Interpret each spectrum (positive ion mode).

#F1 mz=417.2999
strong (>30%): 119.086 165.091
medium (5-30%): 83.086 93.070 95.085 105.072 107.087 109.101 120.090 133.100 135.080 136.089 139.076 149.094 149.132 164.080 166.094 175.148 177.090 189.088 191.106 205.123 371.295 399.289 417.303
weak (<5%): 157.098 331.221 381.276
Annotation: The ion is C26H41O4+. Retention time: 223 s.
Assigned peaks: 417.303 = C26H41O4+ (precursor); 399.289 = C26H39O3+; 371.295 = C25H39O2+; 191.106 = C12H15O2+; 175.148 = C13H19+; 165.091 = C10H13O2+; 149.132 = C11H17+; 139.076 = C8H11O2+; 135.080 = C9H11O+; 119.086 = C9H11+; 109.101 = C8H13+; 95.085 = C7H11+; 93.070 = C7H9+; 83.086 = C6H11+

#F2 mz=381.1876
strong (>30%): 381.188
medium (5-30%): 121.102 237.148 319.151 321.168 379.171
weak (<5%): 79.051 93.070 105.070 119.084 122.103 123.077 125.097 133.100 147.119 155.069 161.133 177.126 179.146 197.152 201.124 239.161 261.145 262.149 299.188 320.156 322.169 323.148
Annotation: Ion C18H30NaO7+, likely [M+Na]+ of C18H30O7; structure open. Retention time: 188 s.
Assigned peaks: 381.188 = C18H30NaO7+ (precursor); 321.168 = C18H25O5+; 319.151 = C16H24NaO5+; 261.145 = C14H22NaO3+; 239.161 = C12H24NaO3+; 237.148 = C14H21O3+; 201.124 = C12H18NaO+; 177.126 = C12H17O+; 161.133 = C12H17+; 125.097 = C8H13O+; 123.077 = C6H12NaO+; 105.070 = C8H9+; 93.070 = C7H9+
Possible structures for C18H30O7 [M+Na]+ (probability): 2-[6-(2,4-diacetyloxybutyl)-3-methyloxan-2-yl]ethyl acetate, CC(=O)OCCC(CC1CCC(C)C(CCOC(C)=O)O1)OC(C)=O 0.16; not listed 0.84

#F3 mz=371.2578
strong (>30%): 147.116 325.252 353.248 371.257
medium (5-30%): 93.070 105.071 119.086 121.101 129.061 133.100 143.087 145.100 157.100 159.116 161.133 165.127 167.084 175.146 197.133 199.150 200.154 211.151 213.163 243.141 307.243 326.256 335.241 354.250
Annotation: The ion is C24H35O3+. Class: Steroids and steroid derivatives. Retention time: 217 s.
Assigned peaks: 371.257 = C24H35O3+ (precursor); 353.248 = C24H33O2+; 325.252 = C23H33O+; 213.163 = C16H21+; 197.133 = C15H17+; 167.084 = C13H11+; 165.127 = C11H17O+; 159.116 = C12H15+; 157.100 = C12H13+; 147.116 = C11H15+; 145.100 = C11H13+; 121.101 = C9H13+; 119.086 = C9H11+; 93.070 = C7H9+
Possible structures (probability): 3,12-Diketocholanic acid, CC(CCC(=O)O)C1CCC2C3CCC4CC(=O)CCC4(C)C3CC(=O)C12C as [M+H-H2O]+ 0.38; 3-alpha-7-beta-12-keto, CC(CCC(=O)O)C1CCC2C3C(O)CC4CC(O)CCC4(C)C3CC(=O)C12C as [M+H-2H2O]+ 0.03; not listed 0.59

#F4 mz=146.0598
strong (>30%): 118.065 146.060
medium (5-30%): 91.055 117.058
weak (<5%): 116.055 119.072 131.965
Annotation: The ion is C9H8NO+. Retention time: 151 s.
Assigned peaks: 146.060 = C9H8NO+ (precursor); 118.065 = C8H8N+

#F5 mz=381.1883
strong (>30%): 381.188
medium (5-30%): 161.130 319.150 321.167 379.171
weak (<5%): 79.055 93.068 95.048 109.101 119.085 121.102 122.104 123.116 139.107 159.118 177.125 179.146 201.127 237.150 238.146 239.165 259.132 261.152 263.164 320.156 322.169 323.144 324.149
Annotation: Ion C18H30NaO7+, likely [M+Na]+ of C18H30O7; structure open. Retention time: 189 s.
Assigned peaks: 381.188 = C18H30NaO7+ (precursor); 321.167 = C16H26NaO5+; 319.150 = C16H24NaO5+; 259.132 = C16H19O3+; 177.125 = C10H18NaO+; 119.085 = C9H11+; 109.101 = C8H13+
Possible structures for C18H30O7 [M+Na]+ (probability): 2-[6-(2,4-diacetyloxybutyl)-3-methyloxan-2-yl]ethyl acetate, CC(=O)OCCC(CC1CCC(C)C(CCOC(C)=O)O1)OC(C)=O 0.16; not listed 0.84

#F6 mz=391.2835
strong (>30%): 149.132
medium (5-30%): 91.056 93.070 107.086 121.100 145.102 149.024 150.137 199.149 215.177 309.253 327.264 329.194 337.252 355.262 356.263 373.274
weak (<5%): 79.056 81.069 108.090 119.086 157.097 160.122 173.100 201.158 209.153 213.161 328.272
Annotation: Ion C24H39O4+, likely [M+H]+ of C24H38O4; structure open. Class: Steroids and steroid derivatives. Retention time: 213 s.
Assigned peaks: 373.274 = C24H37O3+; 355.262 = C24H35O2+; 337.252 = C24H33O+; 199.149 = C15H19+; 149.132 = C11H17+; 145.102 = C11H13+; 121.100 = C9H13+; 107.086 = C8H11+; 93.070 = C7H9+
Possible structures for C24H38O4 [M+H]+ (probability): 12-Ketolithocholic acid, CC(CCC(=O)O)C1CCC2C3CCC4CC(O)CCC4(C)C3CC(=O)C12C 0.20; 3beta-Hydroxy-11-oxo-5beta-cholan-24-oic Acid, CC(CCC(=O)O)C1CCC2C3CCC4CC(O)CCC4(C)C3C(=O)CC12C 0.06; 3a,7k-chenodeoxy-cholic-acid, CC(CCC(=O)O)C1CCC2C3C(=O)CC4CC(O)CCC4(C)C3CCC12C 0.06; 7beta-Hydroxy-12-oxo-5beta-cholan-24-oic Acid, CC(CCC(=O)O)C1CCC2C3C(O)CC4CCCCC4(C)C3CC(=O)C12C 0.03; not listed 0.65

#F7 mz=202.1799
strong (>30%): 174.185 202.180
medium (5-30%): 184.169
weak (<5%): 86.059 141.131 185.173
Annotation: Ion C11H24NO2+, likely [M+H]+ of C11H23NO2; structure open. Retention time: 187 s.
Assigned peaks: 202.180 = C11H24NO2+ (precursor); 184.169 = C11H22NO+; 174.185 = C10H24NO+
Possible structures for C11H23NO2 [M+H]+ (probability): CCCCCCCCN(C=O)CCO (in silico) 0.18; not listed 0.82

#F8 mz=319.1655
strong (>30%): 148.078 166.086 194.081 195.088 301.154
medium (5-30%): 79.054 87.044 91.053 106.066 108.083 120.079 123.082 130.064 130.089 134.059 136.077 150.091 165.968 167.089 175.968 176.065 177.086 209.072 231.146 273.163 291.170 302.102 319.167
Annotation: Ion C17H23N2O4+, likely [M+H]+ of C17H22N2O4; structure open. Retention time: 159 s.
Assigned peaks: 319.167 = C17H23N2O4+ (precursor); 301.154 = C17H21N2O3+; 291.170 = C16H23N2O3+; 195.088 = C10H13NO3+•; 194.081 = C10H12NO3+; 177.086 = C6H13N2O4+; 166.086 = C9H12NO2+; 150.091 = C9H12NO+; 134.059 = C8H8NO+; 130.064 = C9H8N+; 106.066 = C7H8N+; 87.044 = C4H7O2+; 79.054 = C6H7+

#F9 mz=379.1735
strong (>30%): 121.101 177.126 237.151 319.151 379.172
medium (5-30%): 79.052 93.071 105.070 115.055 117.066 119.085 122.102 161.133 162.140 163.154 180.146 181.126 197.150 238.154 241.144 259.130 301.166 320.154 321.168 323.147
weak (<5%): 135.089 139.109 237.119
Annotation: The ion is C18H28NaO7+. Class: Carboxylic acids and derivatives. Retention time: 187 s.
Assigned peaks: 379.172 = C18H28NaO7+ (precursor); 323.147 = C15H24NaO6+; 321.168 = C18H25O5+; 319.151 = C16H24NaO5+; 259.130 = C14H20NaO3+; 197.150 = C10H22NaO2+; 161.133 = C12H17+; 139.109 = C7H16NaO+; 121.101 = C9H13+; 119.085 = C9H11+; 115.055 = C9H7+; 105.070 = C8H9+; 93.071 = C7H9+

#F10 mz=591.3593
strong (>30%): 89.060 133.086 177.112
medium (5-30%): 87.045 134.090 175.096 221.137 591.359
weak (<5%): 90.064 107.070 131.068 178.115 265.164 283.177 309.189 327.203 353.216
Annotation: Level 2: HO-PEG13-OH | C26H54O14 | [M+H]+ | OCCOCCOCCOCCOCCOCCOCCOCCOCCOCCOCCOCCOCCO Isomers are not excluded. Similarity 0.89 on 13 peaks. Retention time: 140 s.
Assigned peaks: 591.359 = C26H55O14+ (precursor); 265.164 = C12H25O6+ (*CCOCCOCCOCCOCCOCCO); 221.137 = C10H21O5+ (*CCOCCOCCOCCOCCO); 177.112 = C8H17O4+ (*CCOCCOCCOCCO); 175.096 = C8H15O4+; 133.086 = C6H13O3+ (*CCOCCOCCO); 89.060 = C4H9O2+ (*CCOCCO); 87.045 = C4H7O2+

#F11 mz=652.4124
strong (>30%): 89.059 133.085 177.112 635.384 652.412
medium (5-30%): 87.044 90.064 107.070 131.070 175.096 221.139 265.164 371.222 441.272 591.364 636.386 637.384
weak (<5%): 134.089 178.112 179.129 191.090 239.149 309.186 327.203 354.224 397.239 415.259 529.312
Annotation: C28H58O15, [M+NH4]+: HO-PEG14-OH or an isomer (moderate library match). OCCOCCOCCOCCOCCOCCOCCOCCOCCOCCOCCOCCOCCOCCO. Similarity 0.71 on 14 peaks. Retention time: 142 s.
Assigned peaks: 652.412 = C28H62NO15+ (precursor); 221.139 = C10H21O5+; 177.112 = C8H17O4+; 175.096 = C8H15O4+; 133.085 = C6H13O3+; 131.070 = C6H11O3+; 89.059 = C4H9O2+; 87.044 = C4H7O2+

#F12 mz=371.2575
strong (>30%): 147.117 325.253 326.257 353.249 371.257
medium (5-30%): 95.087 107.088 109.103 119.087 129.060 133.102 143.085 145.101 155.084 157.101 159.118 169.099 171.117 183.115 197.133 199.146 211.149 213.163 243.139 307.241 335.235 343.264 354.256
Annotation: The ion is C24H35O3+. Retention time: 218 s.
Assigned peaks: 371.257 = C24H35O3+ (precursor); 343.264 = C23H35O2+; 335.235 = C24H31O+; 325.253 = C23H33O+; 307.241 = C23H31+; 213.163 = C16H21+; 197.133 = C15H17+; 171.117 = C13H15+; 157.101 = C12H13+; 147.117 = C11H15+; 145.101 = C11H13+; 143.085 = C11H11+
Possible structures for C24H34O3 [M+H]+ (probability): CC(CCC(=O)O)C1CCC2C3C=CC4C=CCCC4(C)C3CC(=O)C12C (in silico) 0.10; 3-Oxo-5beta-chola-8(14),11-dien-24-oic Acid, CC(CCC(=O)O)C1CCC2=C3CCC4CC(=O)CCC4(C)C3C=CC21C 0.04; not listed 0.86

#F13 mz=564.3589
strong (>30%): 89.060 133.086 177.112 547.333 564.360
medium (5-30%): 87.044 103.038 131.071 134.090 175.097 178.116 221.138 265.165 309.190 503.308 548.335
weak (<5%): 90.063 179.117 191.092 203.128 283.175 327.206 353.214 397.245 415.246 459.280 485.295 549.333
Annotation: Tentative: dodecaethylene glycol (C24H50O13, [M+NH4]+), C(CO)OCCOCCOCCOCCOCCOCCOCCOCCOCCOCCOCCO, or a close isomer. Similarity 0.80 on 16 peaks. Retention time: 135 s.
Assigned peaks: 564.360 = C24H54NO13+ (precursor); 547.333 = C24H51O13+; 309.190 = C14H29O7+; 265.165 = C12H25O6+; 221.138 = C10H21O5+; 177.112 = C8H17O4+; 175.097 = C8H15O4+; 133.086 = C6H13O3+; 89.060 = C4H9O2+; 87.044 = C4H7O2+

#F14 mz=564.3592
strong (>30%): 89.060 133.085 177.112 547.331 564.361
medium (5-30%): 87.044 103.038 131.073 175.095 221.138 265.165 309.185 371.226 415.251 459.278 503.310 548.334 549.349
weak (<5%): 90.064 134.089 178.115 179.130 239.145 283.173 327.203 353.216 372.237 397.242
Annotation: Tentative: dodecaethylene glycol (C24H50O13, [M+NH4]+), OCCOCCOCCOCCOCCOCCOCCOCCOCCOCCOCCOCCO, or a close isomer. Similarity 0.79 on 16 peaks. Retention time: 134 s.
Assigned peaks: 564.361 = C24H54NO13+ (precursor); 547.331 = C24H51O13+; 265.165 = C12H25O6+; 221.138 = C10H21O5+; 177.112 = C8H17O4+; 133.085 = C6H13O3+; 89.060 = C4H9O2+; 87.044 = C4H7O2+

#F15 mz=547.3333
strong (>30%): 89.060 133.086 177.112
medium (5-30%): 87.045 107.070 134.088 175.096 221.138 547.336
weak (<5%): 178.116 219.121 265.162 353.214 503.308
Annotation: The ion is C24H51O13+. Class: Organooxygen compounds. Retention time: 135 s.
Assigned peaks: 547.336 = C24H51O13+ (precursor); 221.138 = C10H21O5+; 177.112 = C8H17O4+; 175.096 = C8H15O4+; 133.086 = C6H13O3+; 107.070 = C4H11O3+; 89.060 = C4H9O2+

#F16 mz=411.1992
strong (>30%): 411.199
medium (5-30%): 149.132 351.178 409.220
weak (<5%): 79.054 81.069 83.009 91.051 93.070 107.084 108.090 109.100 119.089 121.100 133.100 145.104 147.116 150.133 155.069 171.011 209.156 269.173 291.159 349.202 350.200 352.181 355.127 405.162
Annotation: Ion C19H32NaO8+, likely [M+Na]+ of C19H32O8; structure open. Retention time: 213 s.
Assigned peaks: 411.199 = C19H32NaO8+ (precursor); 351.178 = C17H28NaO6+; 291.159 = C17H23O4+; 155.069 = C8H11O3+; 149.132 = C11H17+; 147.116 = C11H15+; 121.100 = C9H13+; 93.070 = C7H9+; 81.069 = C6H9+; 79.054 = C6H7+

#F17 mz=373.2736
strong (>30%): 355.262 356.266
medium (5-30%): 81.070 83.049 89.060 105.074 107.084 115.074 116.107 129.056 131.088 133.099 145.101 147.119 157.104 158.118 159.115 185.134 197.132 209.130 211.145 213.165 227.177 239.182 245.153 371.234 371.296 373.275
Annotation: The ion is C24H37O3+. Class: Steroids and steroid derivatives. Retention time: 196 s.
Assigned peaks: 373.275 = C24H37O3+ (precursor); 355.262 = C24H35O2+; 245.153 = C16H21O2+; 197.132 = C15H17+; 145.101 = C11H13+; 115.074 = C6H11O2+; 83.049 = C5H7O+; 81.070 = C6H9+

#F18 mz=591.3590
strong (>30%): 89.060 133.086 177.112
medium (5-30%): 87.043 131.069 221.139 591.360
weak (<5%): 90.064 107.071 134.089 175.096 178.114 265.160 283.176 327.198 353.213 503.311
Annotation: HO-PEG13-OH, C26H54O14, [M+H]+, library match (level 2). SMILES OCCOCCOCCOCCOCCOCCOCCOCCOCCOCCOCCOCCOCCO Regioisomers cannot be ruled out by MS2. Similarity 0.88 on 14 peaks. Retention time: 139 s.
Assigned peaks: 591.360 = C26H55O14+ (precursor); 177.112 = C8H17O4+ (*CCOCCOCCOCCO); 175.096 = C8H15O4+; 133.086 = C6H13O3+ (*CCOCCOCCO); 89.060 = C4H9O2+ (*CCOCCO); 87.043 = C4H7O2+

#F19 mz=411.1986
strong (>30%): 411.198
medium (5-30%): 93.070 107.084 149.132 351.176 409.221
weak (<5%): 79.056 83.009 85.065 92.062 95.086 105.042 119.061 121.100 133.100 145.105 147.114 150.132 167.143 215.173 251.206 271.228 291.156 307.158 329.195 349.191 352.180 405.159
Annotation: Ion C19H32NaO8+, likely [M+Na]+ of C19H32O8; structure open. Class: Carboxylic acids and derivatives. Retention time: 212 s.
Assigned peaks: 411.198 = C19H32NaO8+ (precursor); 329.195 = C17H29O6+; 291.156 = C15H24NaO4+; 167.143 = C11H19O+; 149.132 = C11H17+; 133.100 = C10H13+; 121.100 = C9H13+; 95.086 = C7H11+; 93.070 = C7H9+; 85.065 = C5H9O+; 83.009 = C2H4NaO2+

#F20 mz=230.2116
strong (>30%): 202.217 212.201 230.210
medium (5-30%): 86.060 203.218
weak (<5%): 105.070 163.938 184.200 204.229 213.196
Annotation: Ion C13H28NO2+, likely [M+H]+ of C13H27NO2; structure open. Retention time: 223 s.
Assigned peaks: 230.210 = C13H28NO2+ (precursor); 212.201 = C13H26NO+; 202.217 = C12H28NO+; 86.060 = C4H8NO+

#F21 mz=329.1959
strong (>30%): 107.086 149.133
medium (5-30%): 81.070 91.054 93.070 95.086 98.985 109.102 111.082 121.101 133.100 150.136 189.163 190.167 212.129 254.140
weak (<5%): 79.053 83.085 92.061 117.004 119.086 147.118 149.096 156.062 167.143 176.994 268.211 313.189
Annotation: Ion C17H29O6+, likely [M+H]+ of C17H28O6; structure open. Retention time: 209 s.
Assigned peaks: 189.163 = C14H21+; 149.133 = C11H17+; 121.101 = C9H13+; 119.086 = C9H11+; 109.102 = C8H13+; 107.086 = C8H11+; 93.070 = C7H9+; 91.054 = C7H7+; 81.070 = C6H9+

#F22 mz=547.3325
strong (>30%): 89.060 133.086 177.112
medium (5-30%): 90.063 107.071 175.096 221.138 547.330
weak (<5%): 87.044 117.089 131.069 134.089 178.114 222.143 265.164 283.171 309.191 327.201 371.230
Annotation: The ion is C24H51O13+. Class: Organooxygen compounds. Retention time: 134 s.
Assigned peaks: 547.330 = C24H51O13+ (precursor); 265.164 = C12H25O6+; 221.138 = C10H21O5+; 177.112 = C8H17O4+; 175.096 = C8H15O4+; 133.086 = C6H13O3+; 131.069 = C6H11O3+; 107.071 = C4H11O3+; 89.060 = C4H9O2+; 87.044 = C4H7O2+

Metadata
Species: Homo sapiens
Instrument: maXis
Study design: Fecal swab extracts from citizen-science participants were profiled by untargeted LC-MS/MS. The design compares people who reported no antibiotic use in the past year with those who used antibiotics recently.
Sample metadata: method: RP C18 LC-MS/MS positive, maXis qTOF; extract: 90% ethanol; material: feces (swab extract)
Dataset: AMG 500 antibiotics 09222016
